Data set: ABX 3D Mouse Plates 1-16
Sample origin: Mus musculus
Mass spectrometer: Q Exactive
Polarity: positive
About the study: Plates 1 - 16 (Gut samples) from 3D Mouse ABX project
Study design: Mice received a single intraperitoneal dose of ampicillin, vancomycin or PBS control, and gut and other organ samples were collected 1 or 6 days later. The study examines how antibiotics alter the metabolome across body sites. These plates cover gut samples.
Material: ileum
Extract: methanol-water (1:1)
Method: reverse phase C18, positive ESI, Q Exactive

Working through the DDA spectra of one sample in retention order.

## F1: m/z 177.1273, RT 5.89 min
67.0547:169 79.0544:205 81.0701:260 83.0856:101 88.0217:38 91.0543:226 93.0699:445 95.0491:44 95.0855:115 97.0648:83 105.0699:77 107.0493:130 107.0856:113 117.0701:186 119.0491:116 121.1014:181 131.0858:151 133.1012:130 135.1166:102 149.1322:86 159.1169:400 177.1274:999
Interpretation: Ion formula C12H17O+; adduct and structure open. Confidence 1.00.
Fragment ions: m/z 67.0547 C5H7+ loss of C7H10O; m/z 79.0544 C6H7+ loss of C6H10O; m/z 81.0701 C6H9+ loss of C6H8O; m/z 83.0856 C6H11+ loss of C6H6O; m/z 91.0543 C7H7+ loss of C5H10O; m/z 93.0699 C7H9+ loss of C5H8O; m/z 95.0491 C6H7O+ loss of C6H10; m/z 95.0855 C7H11+ loss of C5H6O; m/z 97.0648 C6H9O+ loss of C6H8; m/z 105.0699 C8H9+ loss of C4H8O; m/z 107.0493 C7H7O+ loss of C5H10; m/z 107.0856 C8H11+ loss of C4H6O; m/z 117.0701 C9H9+ loss of C3H8O; m/z 119.0491 C8H7O+ loss of C4H10; m/z 121.1014 C9H13+ loss of C3H4O; m/z 131.0858 C10H11+ loss of C2H6O; m/z 133.1012 C10H13+ loss of C2H4O; m/z 135.1166 C10H15+ loss of C2H2O; m/z 149.1322 C11H17+ loss of CO; m/z 159.1169 C12H15+ loss of H2O; m/z 177.1274 precursor

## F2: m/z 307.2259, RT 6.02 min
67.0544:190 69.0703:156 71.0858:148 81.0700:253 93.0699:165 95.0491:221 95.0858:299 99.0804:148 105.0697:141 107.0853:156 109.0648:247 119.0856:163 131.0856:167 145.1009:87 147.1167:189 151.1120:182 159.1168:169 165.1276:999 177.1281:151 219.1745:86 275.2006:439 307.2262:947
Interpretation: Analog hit: FA 18:3;O | [M+H]+ | delta +12.0000 | +C. (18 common, 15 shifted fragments) Formula C19H30O3, [M+H]+. Treat the relationship as a lead only.
Fragment ions: m/z 67.0544 C5H7+; m/z 69.0703 C5H9+; m/z 71.0858 C5H11+; m/z 81.0700 C6H9+; m/z 93.0699 C7H9+; m/z 95.0491 C6H7O+; m/z 95.0858 C7H11+; m/z 99.0804 C6H11O+; m/z 105.0697 C8H9+; m/z 107.0853 C8H11+; m/z 109.0648 C7H9O+ loss of C12H22O2; m/z 119.0856 C9H11+ loss of C10H20O3; m/z 131.0856 C10H11+ loss of C9H20O3; m/z 145.1009 C11H13+ loss of C8H18O3; m/z 147.1167 C11H15+ loss of C8H16O3; m/z 151.1120 C10H15O+ loss of C9H16O2; m/z 159.1168 C12H15+ loss of C7H16O3; m/z 165.1276 C11H17O+ loss of C8H14O2; m/z 177.1281 C12H17O+ loss of C7H14O2; m/z 307.2262 precursor

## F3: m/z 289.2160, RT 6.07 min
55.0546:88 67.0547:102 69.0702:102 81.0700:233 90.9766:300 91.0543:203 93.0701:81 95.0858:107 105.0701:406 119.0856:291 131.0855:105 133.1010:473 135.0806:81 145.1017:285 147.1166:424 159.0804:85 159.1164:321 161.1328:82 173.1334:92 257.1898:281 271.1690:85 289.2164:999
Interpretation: Ion formula C19H29O2+; adduct and structure open. Confidence 1.00.
Fragment ions: m/z 55.0546 C4H7+; m/z 67.0547 C5H7+; m/z 69.0702 C5H9+; m/z 81.0700 C6H9+; m/z 91.0543 C7H7+ loss of C12H22O2; m/z 93.0701 C7H9+ loss of C12H20O2; m/z 95.0858 C7H11+ loss of C12H18O2; m/z 105.0701 C8H9+ loss of C11H20O2; m/z 119.0856 C9H11+ loss of C10H18O2; m/z 131.0855 C10H11+ loss of C9H18O2; m/z 133.1010 C10H13+ loss of C9H16O2; m/z 135.0806 C9H11O+ loss of C10H18O; m/z 145.1017 C11H13+ loss of C8H16O2; m/z 147.1166 C11H15+ loss of C8H14O2; m/z 159.0804 C11H11O+ loss of C8H18O; m/z 159.1164 C12H15+ loss of C7H14O2; m/z 161.1328 C12H17+ loss of C7H12O2; m/z 173.1334 C13H17+ loss of C6H12O2; m/z 257.1898 C18H25O+ loss of CH4O; m/z 289.2164 precursor

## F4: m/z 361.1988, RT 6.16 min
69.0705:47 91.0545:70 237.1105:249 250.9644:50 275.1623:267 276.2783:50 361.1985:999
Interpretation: C19H30NaO5+; most likely C19H30O5 as [M+Na]+. No structure assigned. Confidence 0.93.
Fragment ions: m/z 69.0705 C5H9+; m/z 91.0545 C7H7+; m/z 237.1105 C11H18NaO4+ loss of C8H12O; m/z 275.1623 C15H24NaO3+ loss of C4H6O2; m/z 361.1985 precursor

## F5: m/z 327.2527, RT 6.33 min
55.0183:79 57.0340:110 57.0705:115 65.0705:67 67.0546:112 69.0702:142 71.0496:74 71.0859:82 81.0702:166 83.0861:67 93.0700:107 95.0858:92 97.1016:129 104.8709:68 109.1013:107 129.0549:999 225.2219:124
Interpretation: Tentative composition C19H35O4+. Another ion of the same compound would help confirm this. Confidence 0.82.
Fragment ions: m/z 55.0183 C3H3O+; m/z 57.0340 C3H5O+; m/z 57.0705 C4H9+; m/z 67.0546 C5H7+; m/z 69.0702 C5H9+; m/z 71.0496 C4H7O+; m/z 71.0859 C5H11+; m/z 81.0702 C6H9+; m/z 83.0861 C6H11+; m/z 93.0700 C7H9+; m/z 95.0858 C7H11+; m/z 97.1016 C7H13+; m/z 109.1013 C8H13+; m/z 129.0549 C6H9O3+ loss of C13H26O; m/z 225.2219 C15H29O+ loss of C4H6O3

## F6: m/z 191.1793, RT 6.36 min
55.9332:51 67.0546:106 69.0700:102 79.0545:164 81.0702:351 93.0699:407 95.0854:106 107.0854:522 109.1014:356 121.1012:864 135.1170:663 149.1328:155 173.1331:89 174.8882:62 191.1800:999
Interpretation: Ion formula C14H23+; adduct and structure open. Confidence 1.00.
Fragment ions: m/z 67.0546 C5H7+ loss of C9H16; m/z 69.0700 C5H9+ loss of C9H14; m/z 79.0545 C6H7+ loss of C8H16; m/z 81.0702 C6H9+ loss of C8H14; m/z 93.0699 C7H9+ loss of C7H14; m/z 95.0854 C7H11+ loss of C7H12; m/z 107.0854 C8H11+ loss of C6H12; m/z 109.1014 C8H13+ loss of C6H10; m/z 121.1012 C9H13+ loss of C5H10; m/z 135.1170 C10H15+ loss of C4H8; m/z 149.1328 C11H17+ loss of C3H6; m/z 191.1800 precursor

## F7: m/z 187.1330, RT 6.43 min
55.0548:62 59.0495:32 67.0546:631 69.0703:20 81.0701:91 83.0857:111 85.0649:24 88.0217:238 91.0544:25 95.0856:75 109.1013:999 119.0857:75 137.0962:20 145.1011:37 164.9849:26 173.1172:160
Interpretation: C10H19O3+; most likely C10H18O3 as [M+H]+. No structure assigned. Confidence 0.98.
Fragment ions: m/z 55.0548 C4H7+ loss of C6H12O3; m/z 67.0546 C5H7+ loss of C5H12O3; m/z 81.0701 C6H9+ loss of C4H10O3; m/z 83.0857 C6H11+ loss of C4H8O3; m/z 95.0856 C7H11+ loss of C3H8O3; m/z 109.1013 C8H13+ loss of C2H6O3; m/z 119.0857 C9H11+ loss of CH8O3; m/z 173.1172 C9H17O3+ loss of CH2
Candidates for C10H18O3 [M+H]+, with the chance of each: Methyl 9-oxononanoate, COC(=O)CCCCCCCC=O (33%); something else (67%)

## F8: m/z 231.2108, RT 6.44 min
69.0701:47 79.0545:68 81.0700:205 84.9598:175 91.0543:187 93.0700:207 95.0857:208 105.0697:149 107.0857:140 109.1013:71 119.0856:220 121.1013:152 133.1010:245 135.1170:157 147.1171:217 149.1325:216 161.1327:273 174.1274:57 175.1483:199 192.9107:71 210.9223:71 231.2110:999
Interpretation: Ion formula C17H27+; adduct and structure open. Confidence 1.00.
Fragment ions: m/z 69.0701 C5H9+ loss of C12H18; m/z 79.0545 C6H7+ loss of C11H20; m/z 81.0700 C6H9+ loss of C11H18; m/z 91.0543 C7H7+ loss of C10H20; m/z 93.0700 C7H9+ loss of C10H18; m/z 95.0857 C7H11+ loss of C10H16; m/z 105.0697 C8H9+ loss of C9H18; m/z 107.0857 C8H11+ loss of C9H16; m/z 109.1013 C8H13+ loss of C9H14; m/z 119.0856 C9H11+ loss of C8H16; m/z 121.1013 C9H13+ loss of C8H14; m/z 133.1010 C10H13+ loss of C7H14; m/z 135.1170 C10H15+ loss of C7H12; m/z 147.1171 C11H15+ loss of C6H12; m/z 149.1325 C11H17+ loss of C6H10; m/z 161.1327 C12H17+ loss of C5H10; m/z 175.1483 C13H19+ loss of C4H8; m/z 231.2110 precursor

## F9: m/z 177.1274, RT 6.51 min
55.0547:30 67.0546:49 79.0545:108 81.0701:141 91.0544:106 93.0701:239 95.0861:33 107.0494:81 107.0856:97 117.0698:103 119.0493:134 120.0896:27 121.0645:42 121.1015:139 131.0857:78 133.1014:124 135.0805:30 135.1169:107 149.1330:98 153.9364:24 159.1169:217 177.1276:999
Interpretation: Ion formula C12H17O+; adduct and structure open. Confidence 1.00.
Fragment ions: m/z 55.0547 C4H7+ loss of C8H10O; m/z 67.0546 C5H7+ loss of C7H10O; m/z 79.0545 C6H7+ loss of C6H10O; m/z 81.0701 C6H9+ loss of C6H8O; m/z 91.0544 C7H7+ loss of C5H10O; m/z 93.0701 C7H9+ loss of C5H8O; m/z 95.0861 C7H11+ loss of C5H6O; m/z 107.0494 C7H7O+ loss of C5H10; m/z 107.0856 C8H11+ loss of C4H6O; m/z 117.0698 C9H9+ loss of C3H8O; m/z 119.0493 C8H7O+ loss of C4H10; m/z 121.0645 C8H9O+ loss of C4H8; m/z 121.1015 C9H13+ loss of C3H4O; m/z 131.0857 C10H11+ loss of C2H6O; m/z 133.1014 C10H13+ loss of C2H4O; m/z 135.0805 C9H11O+ loss of C3H6; m/z 135.1169 C10H15+ loss of C2H2O; m/z 149.1330 C11H17+ loss of CO; m/z 159.1169 C12H15+ loss of H2O; m/z 177.1276 precursor

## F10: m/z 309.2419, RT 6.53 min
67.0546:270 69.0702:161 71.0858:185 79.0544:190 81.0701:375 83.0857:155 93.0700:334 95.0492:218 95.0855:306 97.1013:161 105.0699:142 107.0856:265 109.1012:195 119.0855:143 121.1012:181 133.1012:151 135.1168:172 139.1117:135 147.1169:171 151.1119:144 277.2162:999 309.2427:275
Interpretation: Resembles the [M+H]+ spectrum of FA 18:3;O (m/z 295.2268); the precursor differs by +CH2. 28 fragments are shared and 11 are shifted. That gives C19H32O3 ([M+H]+). Most simply one more CH2 (methylated form or homolog), position undetermined. Treat the relationship as a lead only.
Fragment ions: m/z 67.0546 C5H7+; m/z 69.0702 C5H9+; m/z 71.0858 C5H11+; m/z 79.0544 C6H7+; m/z 81.0701 C6H9+; m/z 83.0857 C6H11+; m/z 93.0700 C7H9+; m/z 95.0492 C6H7O+; m/z 95.0855 C7H11+; m/z 97.1013 C7H13+; m/z 105.0699 C8H9+; m/z 107.0856 C8H11+; m/z 109.1012 C8H13+; m/z 119.0855 C9H11+ loss of C10H22O3; m/z 121.1012 C9H13+ loss of C10H20O3; m/z 133.1012 C10H13+ loss of C9H20O3; m/z 135.1168 C10H15+ loss of C9H18O3; m/z 139.1117 C9H15O+ loss of C10H18O2; m/z 147.1169 C11H15+ loss of C8H18O3; m/z 151.1119 C10H15O+ loss of C9H18O2; m/z 277.2162 C18H29O2+ loss of CH4O; m/z 309.2427 precursor

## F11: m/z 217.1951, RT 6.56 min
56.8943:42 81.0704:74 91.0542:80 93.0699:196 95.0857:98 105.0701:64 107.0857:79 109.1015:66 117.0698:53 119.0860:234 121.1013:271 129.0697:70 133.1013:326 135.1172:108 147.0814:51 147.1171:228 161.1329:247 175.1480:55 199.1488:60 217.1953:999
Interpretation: Ion formula C16H25+; adduct and structure open. Confidence 1.00.
Fragment ions: m/z 81.0704 C6H9+ loss of C10H16; m/z 91.0542 C7H7+ loss of C9H18; m/z 93.0699 C7H9+ loss of C9H16; m/z 95.0857 C7H11+ loss of C9H14; m/z 105.0701 C8H9+ loss of C8H16; m/z 107.0857 C8H11+ loss of C8H14; m/z 109.1015 C8H13+ loss of C8H12; m/z 117.0698 C9H9+ loss of C7H16; m/z 119.0860 C9H11+ loss of C7H14; m/z 121.1013 C9H13+ loss of C7H12; m/z 133.1013 C10H13+ loss of C6H12; m/z 135.1172 C10H15+ loss of C6H10; m/z 147.1171 C11H15+ loss of C5H10; m/z 161.1329 C12H17+ loss of C4H8; m/z 175.1480 C13H19+ loss of C3H6; m/z 217.1953 precursor

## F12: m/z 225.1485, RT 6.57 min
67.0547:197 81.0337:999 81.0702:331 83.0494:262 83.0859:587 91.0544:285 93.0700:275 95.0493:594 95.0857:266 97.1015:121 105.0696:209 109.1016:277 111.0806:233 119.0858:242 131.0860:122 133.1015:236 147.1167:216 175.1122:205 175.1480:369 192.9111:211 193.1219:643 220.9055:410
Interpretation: C13H21O3+; most likely C13H20O3 as [M+H]+. No structure assigned. Confidence 0.99.
Fragment ions: m/z 67.0547 C5H7+ loss of C8H14O3; m/z 81.0337 C5H5O+ loss of C8H16O2; m/z 81.0702 C6H9+ loss of C7H12O3; m/z 83.0494 C5H7O+ loss of C8H14O2; m/z 83.0859 C6H11+ loss of C7H10O3; m/z 91.0544 C7H7+ loss of C6H14O3; m/z 93.0700 C7H9+ loss of C6H12O3; m/z 95.0493 C6H7O+ loss of C7H14O2; m/z 95.0857 C7H11+ loss of C6H10O3; m/z 97.1015 C7H13+ loss of C6H8O3; m/z 105.0696 C8H9+ loss of C5H12O3; m/z 109.1016 C8H13+ loss of C5H8O3; m/z 111.0806 C7H11O+ loss of C6H10O2; m/z 119.0858 C9H11+ loss of C4H10O3; m/z 131.0860 C10H11+ loss of C3H10O3; m/z 133.1015 C10H13+ loss of C3H8O3; m/z 147.1167 C11H15+ loss of C2H6O3; m/z 175.1122 C12H15O+ loss of CH6O2; m/z 193.1219 C12H17O2+ loss of CH4O
Candidates for C13H20O3 [M+H]+, with the chance of each: methyl 8-(furan-2-yl)octanoate, COC(=O)CCCCCCCc1ccco1 (46%); 1-(furan-2-yl)-6-methoxy-6-methylheptan-3-one, COC(C)(C)CCC(=O)CCc1ccco1 (4%); something else (50%)

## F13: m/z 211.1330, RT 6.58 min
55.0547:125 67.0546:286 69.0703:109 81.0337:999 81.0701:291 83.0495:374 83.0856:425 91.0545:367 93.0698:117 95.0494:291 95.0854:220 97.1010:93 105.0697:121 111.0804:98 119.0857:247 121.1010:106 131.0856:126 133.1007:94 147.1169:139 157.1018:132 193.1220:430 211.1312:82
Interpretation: Level 3: related to the [M+H-H2O]+ ion of Dodecanedioic acid, O=C(O)CCCCCCCCCCC(=O)O, with -H2 (-2.0157 Da). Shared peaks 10, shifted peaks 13. Ion formula C12H19O3+. The formula is firmer than the structure.
Fragment ions: m/z 55.0547 C4H7+ loss of C8H12O3; m/z 67.0546 C5H7+ loss of C7H12O3; m/z 69.0703 C5H9+ loss of C7H10O3; m/z 81.0337 C5H5O+ loss of C7H14O2; m/z 81.0701 C6H9+ loss of C6H10O3; m/z 83.0495 C5H7O+ loss of C7H12O2; m/z 83.0856 C6H11+ loss of C6H8O3; m/z 91.0545 C7H7+ loss of C5H12O3; m/z 93.0698 C7H9+ loss of C5H10O3; m/z 95.0494 C6H7O+ loss of C6H12O2; m/z 95.0854 C7H11+ loss of C5H8O3; m/z 97.1010 C7H13+ loss of C5H6O3; m/z 105.0697 C8H9+ loss of C4H10O3; m/z 111.0804 C7H11O+ loss of C5H8O2; m/z 119.0857 C9H11+ loss of C3H8O3; m/z 121.1010 C9H13+ loss of C3H6O3; m/z 131.0856 C10H11+ loss of C2H8O3; m/z 133.1007 C10H13+ loss of C2H6O3; m/z 147.1169 C11H15+ loss of CH2O2 + H2O; m/z 157.1018 C12H13+ loss of 3 H2O; m/z 211.1312 precursor

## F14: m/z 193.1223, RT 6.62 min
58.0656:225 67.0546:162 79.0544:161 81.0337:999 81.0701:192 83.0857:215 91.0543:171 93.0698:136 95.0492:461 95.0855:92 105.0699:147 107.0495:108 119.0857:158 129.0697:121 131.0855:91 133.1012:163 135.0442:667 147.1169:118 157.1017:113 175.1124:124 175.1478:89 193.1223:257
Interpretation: Ion formula C12H17O2+; adduct and structure open. May be an in-source fragment. Confidence 0.99.
Fragment ions: m/z 67.0546 C5H7+ loss of C7H10O2; m/z 79.0544 C6H7+ loss of C6H10O2; m/z 81.0337 C5H5O+ loss of C7H12O; m/z 81.0701 C6H9+ loss of C6H8O2; m/z 83.0857 C6H11+ loss of C6H6O2; m/z 91.0543 C7H7+ loss of C5H10O2; m/z 93.0698 C7H9+ loss of C5H8O2; m/z 95.0492 C6H7O+ loss of C6H10O; m/z 95.0855 C7H11+ loss of C5H6O2; m/z 105.0699 C8H9+ loss of C4H8O2; m/z 107.0495 C7H7O+ loss of C5H10O; m/z 119.0857 C9H11+ loss of C3H6O2; m/z 129.0697 C10H9+ loss of C2H8O2; m/z 131.0855 C10H11+ loss of C2H6O2; m/z 133.1012 C10H13+ loss of C2H4O2; m/z 135.0442 C8H7O2+ loss of C4H10; m/z 147.1169 C11H15+ loss of CH2O2; m/z 157.1017 C12H13+ loss of 2 H2O; m/z 175.1124 C12H15O+ loss of H2O; m/z 193.1223 precursor

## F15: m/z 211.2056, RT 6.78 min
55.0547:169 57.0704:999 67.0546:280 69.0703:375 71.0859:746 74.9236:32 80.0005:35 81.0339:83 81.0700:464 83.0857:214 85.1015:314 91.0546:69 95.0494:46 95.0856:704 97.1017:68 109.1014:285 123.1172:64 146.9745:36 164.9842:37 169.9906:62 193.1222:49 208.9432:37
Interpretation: Ion formula C14H27O+; adduct and structure open. Confidence 1.00.
Fragment ions: m/z 55.0547 C4H7+ loss of C10H20O; m/z 57.0704 C4H9+ loss of C10H18O; m/z 67.0546 C5H7+ loss of C9H20O; m/z 69.0703 C5H9+ loss of C9H18O; m/z 71.0859 C5H11+ loss of C9H16O; m/z 81.0700 C6H9+ loss of C8H18O; m/z 83.0857 C6H11+ loss of C8H16O; m/z 85.1015 C6H13+ loss of C8H14O; m/z 95.0856 C7H11+ loss of C7H16O; m/z 97.1017 C7H13+ loss of C7H14O; m/z 109.1014 C8H13+ loss of C6H14O; m/z 123.1172 C9H15+ loss of C5H12O

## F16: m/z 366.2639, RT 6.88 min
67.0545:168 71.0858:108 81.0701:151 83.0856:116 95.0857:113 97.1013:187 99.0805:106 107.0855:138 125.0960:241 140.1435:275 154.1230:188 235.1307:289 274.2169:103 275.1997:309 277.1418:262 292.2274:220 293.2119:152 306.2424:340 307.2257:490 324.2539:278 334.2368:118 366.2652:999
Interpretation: Ion formula C21H36NO4+; adduct and structure open. Confidence 0.99.
Fragment ions: m/z 67.0545 C5H7+; m/z 71.0858 C5H11+; m/z 81.0701 C6H9+; m/z 83.0856 C6H11+; m/z 95.0857 C7H11+; m/z 97.1013 C7H13+; m/z 99.0805 C6H11O+; m/z 107.0855 C8H11+; m/z 125.0960 C8H13O+; m/z 140.1435 C9H18N+; m/z 154.1230 C9H16NO+; m/z 274.2169 C18H28NO+ loss of C3H8O3; m/z 275.1997 C18H27O2+ loss of C3H9NO2; m/z 292.2274 C18H30NO2+ loss of C3H6O2; m/z 293.2119 C18H29O3+ loss of C3H7NO; m/z 306.2424 C19H32NO2+ loss of C2H4O2; m/z 307.2257 C19H31O3+ loss of C2H5NO; m/z 324.2539 C19H34NO3+ loss of C2H2O; m/z 334.2368 C20H32NO3+ loss of CH4O; m/z 366.2652 precursor

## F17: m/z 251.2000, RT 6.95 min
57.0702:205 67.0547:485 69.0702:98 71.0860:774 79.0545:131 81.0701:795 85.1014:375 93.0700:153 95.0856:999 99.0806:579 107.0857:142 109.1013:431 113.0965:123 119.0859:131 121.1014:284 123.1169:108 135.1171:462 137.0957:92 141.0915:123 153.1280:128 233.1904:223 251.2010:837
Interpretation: Ion formula C16H27O2+; adduct and structure open. Confidence 1.00.
Fragment ions: m/z 57.0702 C4H9+ loss of C12H18O2; m/z 67.0547 C5H7+ loss of C11H20O2; m/z 69.0702 C5H9+ loss of C11H18O2; m/z 71.0860 C5H11+ loss of C11H16O2; m/z 79.0545 C6H7+ loss of C10H20O2; m/z 81.0701 C6H9+ loss of C10H18O2; m/z 85.1014 C6H13+ loss of C10H14O2; m/z 93.0700 C7H9+ loss of C9H18O2; m/z 95.0856 C7H11+ loss of C9H16O2; m/z 99.0806 C6H11O+ loss of C10H16O; m/z 107.0857 C8H11+ loss of C8H16O2; m/z 109.1013 C8H13+ loss of C8H14O2; m/z 113.0965 C7H13O+ loss of C9H14O; m/z 119.0859 C9H11+ loss of C7H16O2; m/z 121.1014 C9H13+ loss of C7H14O2; m/z 123.1169 C9H15+ loss of C7H12O2; m/z 135.1171 C10H15+ loss of C6H12O2; m/z 137.0957 C9H13O+ loss of C7H14O; m/z 141.0915 C8H13O2+ loss of C8H14; m/z 153.1280 C10H17O+ loss of C6H10O; m/z 233.1904 C16H25O+ loss of H2O; m/z 251.2010 precursor

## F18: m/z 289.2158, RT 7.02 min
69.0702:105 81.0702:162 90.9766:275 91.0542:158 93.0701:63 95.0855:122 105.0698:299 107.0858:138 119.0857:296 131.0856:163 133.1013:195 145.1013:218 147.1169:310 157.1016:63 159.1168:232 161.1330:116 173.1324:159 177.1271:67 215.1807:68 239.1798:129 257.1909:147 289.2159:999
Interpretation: Ion formula C19H29O2+; adduct and structure open. Confidence 1.00.
Fragment ions: m/z 69.0702 C5H9+; m/z 81.0702 C6H9+; m/z 91.0542 C7H7+ loss of C12H22O2; m/z 93.0701 C7H9+ loss of C12H20O2; m/z 95.0855 C7H11+ loss of C12H18O2; m/z 105.0698 C8H9+ loss of C11H20O2; m/z 107.0858 C8H11+ loss of C11H18O2; m/z 119.0857 C9H11+ loss of C10H18O2; m/z 131.0856 C10H11+ loss of C9H18O2; m/z 133.1013 C10H13+ loss of C9H16O2; m/z 145.1013 C11H13+ loss of C8H16O2; m/z 147.1169 C11H15+ loss of C8H14O2; m/z 157.1016 C12H13+ loss of C7H16O2; m/z 159.1168 C12H15+ loss of C7H14O2; m/z 161.1330 C12H17+ loss of C7H12O2; m/z 173.1324 C13H17+ loss of C6H12O2; m/z 177.1271 C12H17O+ loss of C7H12O; m/z 239.1798 C18H23+ loss of CH6O2; m/z 257.1909 C18H25O+ loss of CH4O; m/z 289.2159 precursor

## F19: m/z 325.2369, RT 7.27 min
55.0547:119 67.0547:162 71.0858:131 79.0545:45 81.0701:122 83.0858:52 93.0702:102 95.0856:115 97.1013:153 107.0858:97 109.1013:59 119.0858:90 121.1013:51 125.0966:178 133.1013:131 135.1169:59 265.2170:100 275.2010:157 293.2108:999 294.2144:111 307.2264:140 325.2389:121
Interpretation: Ion formula C19H33O4+; adduct and structure open. Confidence 1.00.
Fragment ions: m/z 55.0547 C4H7+; m/z 67.0547 C5H7+; m/z 71.0858 C5H11+; m/z 79.0545 C6H7+; m/z 81.0701 C6H9+; m/z 83.0858 C6H11+; m/z 93.0702 C7H9+; m/z 95.0856 C7H11+; m/z 97.1013 C7H13+; m/z 107.0858 C8H11+; m/z 109.1013 C8H13+; m/z 119.0858 C9H11+; m/z 121.1013 C9H13+; m/z 125.0966 C8H13O+; m/z 133.1013 C10H13+ loss of C9H20O4; m/z 135.1169 C10H15+ loss of C9H18O4; m/z 265.2170 C17H29O2+ loss of C2H4O2; m/z 275.2010 C18H27O2+ loss of CH6O2; m/z 293.2108 C18H29O3+ loss of CH4O; m/z 307.2264 C19H31O3+ loss of H2O; m/z 325.2389 precursor

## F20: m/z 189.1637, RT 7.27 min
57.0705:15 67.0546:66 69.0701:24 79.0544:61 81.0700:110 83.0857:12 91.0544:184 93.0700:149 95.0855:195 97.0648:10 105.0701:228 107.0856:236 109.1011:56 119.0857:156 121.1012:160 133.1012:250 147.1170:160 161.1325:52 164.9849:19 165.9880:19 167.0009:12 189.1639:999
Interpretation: Ion formula C14H21+; adduct and structure open. Confidence 1.00.
Fragment ions: m/z 57.0705 C4H9+ loss of C10H12; m/z 67.0546 C5H7+ loss of C9H14; m/z 69.0701 C5H9+ loss of C9H12; m/z 79.0544 C6H7+ loss of C8H14; m/z 81.0700 C6H9+ loss of C8H12; m/z 83.0857 C6H11+ loss of C8H10; m/z 91.0544 C7H7+ loss of C7H14; m/z 93.0700 C7H9+ loss of C7H12; m/z 95.0855 C7H11+ loss of C7H10; m/z 105.0701 C8H9+ loss of C6H12; m/z 107.0856 C8H11+ loss of C6H10; m/z 109.1011 C8H13+ loss of C6H8; m/z 119.0857 C9H11+ loss of C5H10; m/z 121.1012 C9H13+ loss of C5H8; m/z 133.1012 C10H13+ loss of C4H8; m/z 147.1170 C11H15+ loss of C3H6; m/z 161.1325 C12H17+ loss of C2H4; m/z 189.1639 precursor

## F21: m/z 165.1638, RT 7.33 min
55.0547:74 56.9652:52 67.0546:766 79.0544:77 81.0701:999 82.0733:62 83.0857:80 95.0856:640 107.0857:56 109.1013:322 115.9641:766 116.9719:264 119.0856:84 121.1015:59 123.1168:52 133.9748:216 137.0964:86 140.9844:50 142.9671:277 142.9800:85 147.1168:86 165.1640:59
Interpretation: Ion formula C12H21+; adduct and structure open. Confidence 0.93.
Fragment ions: m/z 55.0547 C4H7+ loss of C8H14; m/z 67.0546 C5H7+ loss of C7H14; m/z 79.0544 C6H7+ loss of C6H14; m/z 81.0701 C6H9+ loss of C6H12; m/z 83.0857 C6H11+ loss of C6H10; m/z 95.0856 C7H11+ loss of C5H10; m/z 107.0857 C8H11+ loss of C4H10; m/z 109.1013 C8H13+ loss of C4H8; m/z 121.1015 C9H13+ loss of C3H8; m/z 123.1168 C9H15+ loss of C3H6; m/z 165.1640 precursor

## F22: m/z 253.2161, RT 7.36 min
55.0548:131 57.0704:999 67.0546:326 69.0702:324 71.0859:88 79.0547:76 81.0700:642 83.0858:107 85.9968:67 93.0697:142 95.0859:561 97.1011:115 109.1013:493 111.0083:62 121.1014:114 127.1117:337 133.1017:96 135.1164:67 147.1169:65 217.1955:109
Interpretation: Ion formula C16H29O2+; adduct and structure open. Confidence 1.00.
Fragment ions: m/z 55.0548 C4H7+ loss of C12H22O2; m/z 57.0704 C4H9+ loss of C12H20O2; m/z 67.0546 C5H7+ loss of C11H22O2; m/z 69.0702 C5H9+ loss of C11H20O2; m/z 71.0859 C5H11+ loss of C11H18O2; m/z 79.0547 C6H7+ loss of C10H22O2; m/z 81.0700 C6H9+ loss of C10H20O2; m/z 83.0858 C6H11+ loss of C10H18O2; m/z 93.0697 C7H9+ loss of C9H20O2; m/z 95.0859 C7H11+ loss of C9H18O2; m/z 97.1011 C7H13+ loss of C9H16O2; m/z 109.1013 C8H13+ loss of C8H16O2; m/z 121.1014 C9H13+ loss of C7H16O2; m/z 127.1117 C8H15O+ loss of C8H14O; m/z 133.1017 C10H13+ loss of C6H16O2; m/z 135.1164 C10H15+ loss of C6H14O2; m/z 217.1955 C16H25+ loss of 2 H2O

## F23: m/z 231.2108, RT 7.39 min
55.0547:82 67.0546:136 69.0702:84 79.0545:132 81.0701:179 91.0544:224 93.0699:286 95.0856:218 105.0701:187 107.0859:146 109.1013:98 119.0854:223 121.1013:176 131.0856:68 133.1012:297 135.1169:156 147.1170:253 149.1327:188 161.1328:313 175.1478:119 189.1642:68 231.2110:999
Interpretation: Ion formula C17H27+; adduct and structure open. Confidence 1.00.
Fragment ions: m/z 55.0547 C4H7+ loss of C13H20; m/z 67.0546 C5H7+ loss of C12H20; m/z 69.0702 C5H9+ loss of C12H18; m/z 79.0545 C6H7+ loss of C11H20; m/z 81.0701 C6H9+ loss of C11H18; m/z 91.0544 C7H7+ loss of C10H20; m/z 93.0699 C7H9+ loss of C10H18; m/z 95.0856 C7H11+ loss of C10H16; m/z 105.0701 C8H9+ loss of C9H18; m/z 107.0859 C8H11+ loss of C9H16; m/z 109.1013 C8H13+ loss of C9H14; m/z 119.0854 C9H11+ loss of C8H16; m/z 121.1013 C9H13+ loss of C8H14; m/z 131.0856 C10H11+ loss of C7H16; m/z 133.1012 C10H13+ loss of C7H14; m/z 135.1169 C10H15+ loss of C7H12; m/z 147.1170 C11H15+ loss of C6H12; m/z 149.1327 C11H17+ loss of C6H10; m/z 161.1328 C12H17+ loss of C5H10; m/z 175.1478 C13H19+ loss of C4H8; m/z 189.1642 C14H21+ loss of C3H6; m/z 231.2110 precursor

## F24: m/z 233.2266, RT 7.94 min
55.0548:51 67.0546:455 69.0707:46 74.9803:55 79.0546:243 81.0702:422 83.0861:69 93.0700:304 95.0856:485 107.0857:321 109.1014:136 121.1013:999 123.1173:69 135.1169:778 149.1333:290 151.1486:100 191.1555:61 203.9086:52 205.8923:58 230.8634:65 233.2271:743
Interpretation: Ion formula C17H29+; adduct and structure open. Confidence 1.00.
Fragment ions: m/z 55.0548 C4H7+ loss of C13H22; m/z 67.0546 C5H7+ loss of C12H22; m/z 69.0707 C5H9+ loss of C12H20; m/z 79.0546 C6H7+ loss of C11H22; m/z 81.0702 C6H9+ loss of C11H20; m/z 83.0861 C6H11+ loss of C11H18; m/z 93.0700 C7H9+ loss of C10H20; m/z 95.0856 C7H11+ loss of C10H18; m/z 107.0857 C8H11+ loss of C9H18; m/z 109.1014 C8H13+ loss of C9H16; m/z 121.1013 C9H13+ loss of C8H16; m/z 123.1173 C9H15+ loss of C8H14; m/z 135.1169 C10H15+ loss of C7H14; m/z 149.1333 C11H17+ loss of C6H12; m/z 151.1486 C11H19+ loss of C6H10; m/z 233.2271 precursor

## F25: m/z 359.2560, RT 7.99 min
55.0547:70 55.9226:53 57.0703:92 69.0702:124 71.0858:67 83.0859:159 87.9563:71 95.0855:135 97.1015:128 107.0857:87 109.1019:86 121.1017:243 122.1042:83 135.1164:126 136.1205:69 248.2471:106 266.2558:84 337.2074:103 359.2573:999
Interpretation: Ion formula C21H36NaO3+; adduct and structure open. Another ion of the same compound would help confirm this. Confidence 0.90.
Fragment ions: m/z 55.0547 C4H7+; m/z 57.0703 C4H9+; m/z 69.0702 C5H9+; m/z 71.0858 C5H11+; m/z 83.0859 C6H11+; m/z 95.0855 C7H11+; m/z 97.1015 C7H13+; m/z 107.0857 C8H11+; m/z 109.1019 C8H13+; m/z 121.1017 C9H13+; m/z 135.1164 C10H15+; m/z 359.2573 precursor
